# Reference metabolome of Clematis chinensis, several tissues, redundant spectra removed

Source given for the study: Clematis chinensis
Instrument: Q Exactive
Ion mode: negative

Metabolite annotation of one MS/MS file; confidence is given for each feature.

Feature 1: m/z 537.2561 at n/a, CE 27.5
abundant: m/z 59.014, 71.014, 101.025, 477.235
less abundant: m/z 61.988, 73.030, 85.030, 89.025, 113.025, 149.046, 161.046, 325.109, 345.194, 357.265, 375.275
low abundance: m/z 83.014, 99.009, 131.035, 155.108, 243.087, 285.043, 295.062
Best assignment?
Ion formula C24H41O13-; adduct and structure open. Confidence 1.00.
Assigned peaks: 59.014 C2H3O2- | 71.014 C3H3O2- | 73.030 C3H5O2- | 83.014 C4H3O2- | 85.030 C4H5O2- | 89.025 C3H5O3- | 99.009 C4H3O3- | 101.025 C4H5O3- | 113.025 C5H5O3- | 131.035 C5H7O4- | 149.046 C5H9O5- | 155.108 C9H15O2- | 161.046 C6H9O5- | 243.087 C11H15O6- | 295.062 C17H11O5- | 345.194 C17H29O7- loss of C7H12O6 | 357.265 C20H37O5- loss of C4H4O8 | 375.275 C20H39O6- loss of C4H2O7 | 477.235 C22H37O11- loss of C2H4O2

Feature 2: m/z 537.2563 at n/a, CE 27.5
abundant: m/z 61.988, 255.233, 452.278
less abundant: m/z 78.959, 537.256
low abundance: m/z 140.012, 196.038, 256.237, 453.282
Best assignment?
No annotation.

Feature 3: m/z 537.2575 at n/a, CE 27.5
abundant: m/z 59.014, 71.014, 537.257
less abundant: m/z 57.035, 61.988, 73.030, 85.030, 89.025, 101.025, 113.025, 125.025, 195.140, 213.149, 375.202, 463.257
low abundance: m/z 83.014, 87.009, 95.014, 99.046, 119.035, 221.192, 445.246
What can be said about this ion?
Level 3: related to the [M+HCOO]- ion of Linalyl beta-vicianoside, C=CC(C)(CCC=C(C)C)OC1OC(COC2OCC(O)C(O)C2O)C(O)C(O)C1O, with +C2H4O (+44.0262 Da). (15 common, 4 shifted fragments) So [M+HCOO]- of C23H40O11. Treat the relationship as a lead only.
Assigned peaks: 57.035 C3H5O- | 59.014 C2H3O2- | 71.014 C3H3O2- | 73.030 C3H5O2- | 83.014 C4H3O2- | 85.030 C4H5O2- | 87.009 C3H3O3- | 89.025 C3H5O3- | 95.014 C5H3O2- | 99.046 C5H7O2- | 101.025 C4H5O3- | 113.025 C5H5O3- | 119.035 C4H7O4- | 125.025 C6H5O3- | 537.257 C24H41O13- precursor

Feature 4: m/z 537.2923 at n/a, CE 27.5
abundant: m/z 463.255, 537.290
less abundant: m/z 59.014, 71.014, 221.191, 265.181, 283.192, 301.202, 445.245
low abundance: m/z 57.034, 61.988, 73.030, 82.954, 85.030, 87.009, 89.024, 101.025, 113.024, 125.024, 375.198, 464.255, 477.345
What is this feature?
Ion formula C25H45O12-; adduct and structure open. Confidence 1.00.
Assigned peaks: 57.034 C3H5O- | 59.014 C2H3O2- | 71.014 C3H3O2- | 73.030 C3H5O2- | 85.030 C4H5O2- | 87.009 C3H3O3- | 89.024 C3H5O3- | 101.025 C4H5O3- | 113.024 C5H5O3- | 125.024 C6H5O3- | 221.191 C15H25O- | 265.181 C16H25O3- | 283.192 C16H27O4- | 301.202 C16H29O5- | 445.245 C22H37O9- loss of C3H8O3 | 463.255 C22H39O10- loss of C3H6O2 | 537.290 C25H45O12- precursor

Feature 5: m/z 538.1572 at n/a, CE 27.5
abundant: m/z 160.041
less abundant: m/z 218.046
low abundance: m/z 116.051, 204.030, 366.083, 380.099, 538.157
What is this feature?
C24H28NO13- fits the precursor and fragments; [M-H]- of C24H29NO13. Structure not assigned.
Assigned peaks: 116.051 C8H6N- | 160.041 C9H6NO2- | 204.030 C10H6NO4- | 218.046 C11H8NO4- | 366.083 C16H16NO9- loss of C8H12O4 | 380.099 C17H18NO9- loss of C7H10O4 | 538.157 C24H28NO13- precursor

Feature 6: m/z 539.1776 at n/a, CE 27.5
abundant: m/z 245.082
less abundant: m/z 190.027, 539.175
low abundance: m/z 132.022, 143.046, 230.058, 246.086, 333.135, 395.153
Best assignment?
Ion C25H31O13-, likely [M-H]- of C25H32O13; structure open. Confidence 0.96.
Assigned peaks: 190.027 C10H6O4-• | 245.082 C14H13O4- | 539.175 C25H31O13- precursor

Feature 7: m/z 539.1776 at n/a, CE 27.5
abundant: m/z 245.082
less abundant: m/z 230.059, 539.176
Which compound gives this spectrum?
Ion C25H31O13-, likely [M-H]- of C25H32O13; structure open. Likely class: Coumarins and derivatives. Confidence 0.99.
Assigned peaks: 230.059 C13H10O4-• | 245.082 C14H13O4- | 539.176 C25H31O13- precursor

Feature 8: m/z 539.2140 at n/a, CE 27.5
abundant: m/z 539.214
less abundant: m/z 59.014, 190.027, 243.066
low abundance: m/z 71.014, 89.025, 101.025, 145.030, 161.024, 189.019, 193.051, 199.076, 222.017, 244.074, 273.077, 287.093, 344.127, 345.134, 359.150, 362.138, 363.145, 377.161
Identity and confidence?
Ion C26H35O12-, likely [M-H]- of C26H36O12; structure open. Confidence 0.99.
Assigned peaks: 59.014 C2H3O2- | 71.014 C3H3O2- | 89.025 C3H5O3- | 101.025 C4H5O3- | 145.030 C9H5O2- | 161.024 C9H5O3- | 190.027 C10H6O4-• | 193.051 C10H9O4- | 199.076 C13H11O2- | 222.017 C10H6O6-• | 243.066 C14H11O4- | 244.074 C14H12O4-• | 273.077 C15H13O5- | 287.093 C16H15O5- | 344.127 C19H20O6-• | 345.134 C19H21O6- loss of C7H14O6 | 359.150 C20H23O6- loss of C6H12O6 | 362.138 C19H22O7-• | 363.145 C19H23O7- loss of C7H12O5 | 377.161 C20H25O7- loss of C6H10O5 | 539.214 C26H35O12- precursor
